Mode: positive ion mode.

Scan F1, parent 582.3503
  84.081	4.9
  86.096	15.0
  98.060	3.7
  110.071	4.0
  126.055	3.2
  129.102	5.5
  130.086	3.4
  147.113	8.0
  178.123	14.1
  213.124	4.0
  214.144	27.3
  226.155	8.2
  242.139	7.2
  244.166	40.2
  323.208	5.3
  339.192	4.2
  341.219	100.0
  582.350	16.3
Likely formula C28H47N5O8 ([M+H]+, ion C28H48N5O8+). Likely class: Polypeptides. Observed at 206 s.
Fragment ions: 84.081 = C5H10N+; 86.096 = C5H12N+; 129.102 = C6H13N2O+; 147.113 = C6H15N2O2+; 178.123 = C11H16NO+; 213.124 = C10H17N2O3+; 214.144 = C11H20NO3+; 226.155 = C11H20N3O2+; 244.166 = C11H22N3O3+; 323.208 = C16H27N4O3+; 339.192 = C17H27N2O5+; 341.219 = C16H29N4O4+; 582.350 = precursor

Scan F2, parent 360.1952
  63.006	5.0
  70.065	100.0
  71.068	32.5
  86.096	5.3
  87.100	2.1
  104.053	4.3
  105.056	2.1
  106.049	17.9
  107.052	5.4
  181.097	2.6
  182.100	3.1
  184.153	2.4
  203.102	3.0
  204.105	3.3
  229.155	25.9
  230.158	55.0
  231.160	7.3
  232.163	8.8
Likely formula C16H29N3O4S ([M+H]+, ion C16H30N3O4S+). Observed at 203 s.
Fragment ions: 70.065 = C4H8N+; 86.096 = C5H12N+; 104.053 = C4H10NS+; 229.155 = C11H21N2O3+; 230.158 = C12H24NOS+

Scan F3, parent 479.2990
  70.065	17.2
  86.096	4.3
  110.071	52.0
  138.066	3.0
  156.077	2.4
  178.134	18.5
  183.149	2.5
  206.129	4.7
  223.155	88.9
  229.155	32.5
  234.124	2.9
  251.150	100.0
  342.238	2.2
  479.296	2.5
Ion formula C23H39N6O5+; adduct and structure open. Observed at 198 s.
Fragment ions: 70.065 = C4H8N+; 86.096 = C5H12N+; 110.071 = C5H8N3+; 178.134 = C10H16N3+; 206.129 = C11H16N3O+; 223.155 = C11H19N4O+; 229.155 = C11H21N2O3+; 251.150 = C12H19N4O2+; 479.296 = precursor

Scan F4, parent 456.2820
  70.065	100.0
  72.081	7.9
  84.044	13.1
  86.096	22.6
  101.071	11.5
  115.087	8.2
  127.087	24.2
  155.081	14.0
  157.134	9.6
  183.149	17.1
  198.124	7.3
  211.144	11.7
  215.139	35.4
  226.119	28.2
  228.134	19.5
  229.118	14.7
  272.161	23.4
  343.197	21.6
Likely formula C21H37N5O6 ([M+H]+, ion C21H38N5O6+). Observed at 204 s.
Fragment ions: 70.065 = C4H8N+; 72.081 = C4H10N+; 84.044 = C4H6NO+; 86.096 = C5H12N+; 101.071 = C4H9N2O+; 115.087 = C5H11N2O+; 127.087 = C6H11N2O+; 155.081 = C7H11N2O2+; 157.134 = C8H17N2O+; 183.149 = C10H19N2O+; 198.124 = C9H16N3O2+; 211.144 = C11H19N2O2+; 215.139 = C10H19N2O3+; 226.119 = C10H16N3O3+; 228.134 = C10H18N3O3+; 229.118 = C10H17N2O4+; 272.161 = C12H22N3O4+; 343.197 = C15H27N4O5+

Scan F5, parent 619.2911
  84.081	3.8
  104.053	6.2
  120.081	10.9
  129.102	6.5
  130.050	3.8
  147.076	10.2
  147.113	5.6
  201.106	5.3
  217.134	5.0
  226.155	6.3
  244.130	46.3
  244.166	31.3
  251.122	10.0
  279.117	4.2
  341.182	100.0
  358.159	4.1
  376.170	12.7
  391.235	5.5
Likely formula C29H42N6O7S ([M+H]+, ion C29H43N6O7S+). Observed at 200 s.
Fragment ions: 104.053 = C4H10NS+; 120.081 = C8H10N+; 129.102 = C6H13N2O+; 147.076 = C5H11N2O3+; 147.113 = C6H15N2O2+; 201.106 = C9H17N2OS+; 217.134 = C13H17N2O+; 226.155 = C11H20N3O2+; 244.130 = C10H18N3O4+; 244.166 = C11H22N3O3+; 251.122 = C13H19N2OS+; 341.182 = C15H25N4O5+; 358.159 = C19H24N3O2S+
Chance of each structure for C29H42N6O7S [M+H]+: CSCCC(N)C(=O)NC(Cc1ccccc1)C(=O)N1CCCC1C(=O)N1CCCC1C(=O)NC(CCC(N)=O)C(=O)O (in silico) 0.21; something else 0.79

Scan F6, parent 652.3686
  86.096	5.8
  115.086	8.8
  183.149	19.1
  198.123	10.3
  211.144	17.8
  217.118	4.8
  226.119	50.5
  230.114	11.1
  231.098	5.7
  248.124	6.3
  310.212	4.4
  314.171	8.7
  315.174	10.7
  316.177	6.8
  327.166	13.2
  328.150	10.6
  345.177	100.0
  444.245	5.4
Likely formula C30H49N7O9 ([M+H]+, ion C30H50N7O9+). Observed at 198 s.
Fragment ions: 86.096 = C5H12N+; 115.086 = C5H11N2O+; 183.149 = C10H19N2O+; 198.123 = C9H16N3O2+; 211.144 = C11H19N2O2+; 217.118 = C9H17N2O4+; 226.119 = C10H16N3O3+; 230.114 = C9H16N3O4+; 231.098 = C9H15N2O5+; 248.124 = C9H18N3O5+; 310.212 = C16H28N3O3+; 315.174 = C23H23O+; 316.177 = C16H22N5O2+; 345.177 = C14H25N4O6+; 444.245 = C19H34N5O7+

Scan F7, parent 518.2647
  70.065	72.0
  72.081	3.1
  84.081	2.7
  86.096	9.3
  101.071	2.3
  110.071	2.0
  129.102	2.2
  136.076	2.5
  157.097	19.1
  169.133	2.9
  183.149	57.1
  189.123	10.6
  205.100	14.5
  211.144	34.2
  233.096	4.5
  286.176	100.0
Likely formula C22H39N5O7S ([M+H]+, ion C22H40N5O7S+). Observed at 205 s.
Fragment ions: 70.065 = C4H8N+; 86.096 = C5H12N+; 157.097 = C7H13N2O2+; 183.149 = C10H19N2O+; 189.123 = C8H17N2O3+; 211.144 = C11H19N2O2+; 286.176 = C13H24N3O4+

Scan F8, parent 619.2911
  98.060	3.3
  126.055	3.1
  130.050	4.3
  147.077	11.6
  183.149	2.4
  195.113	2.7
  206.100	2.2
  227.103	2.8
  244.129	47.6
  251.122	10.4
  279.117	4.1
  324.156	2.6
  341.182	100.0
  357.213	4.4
Likely formula C29H42N6O7S ([M+H]+, ion C29H43N6O7S+). Observed at 197 s.
Fragment ions: 130.050 = C5H8NO3+; 147.077 = C5H11N2O3+; 244.129 = C10H18N3O4+; 251.122 = C13H19N2OS+; 341.182 = C15H25N4O5+; 357.213 = C16H29N4O5+
Chance of each structure for C29H42N6O7S [M+H]+: CSCCC(N)C(=O)NC(Cc1ccccc1)C(=O)N1CCCC1C(=O)N1CCCC1C(=O)NC(CCC(N)=O)C(=O)O (in silico) 0.22; something else 0.78

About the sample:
Source: Escherichia coli
MS platform: Orbitrap ID-X
Extract: XAD resin
Medium: LB
Method: Orbitrap ID-X LC-MS/MS
Project: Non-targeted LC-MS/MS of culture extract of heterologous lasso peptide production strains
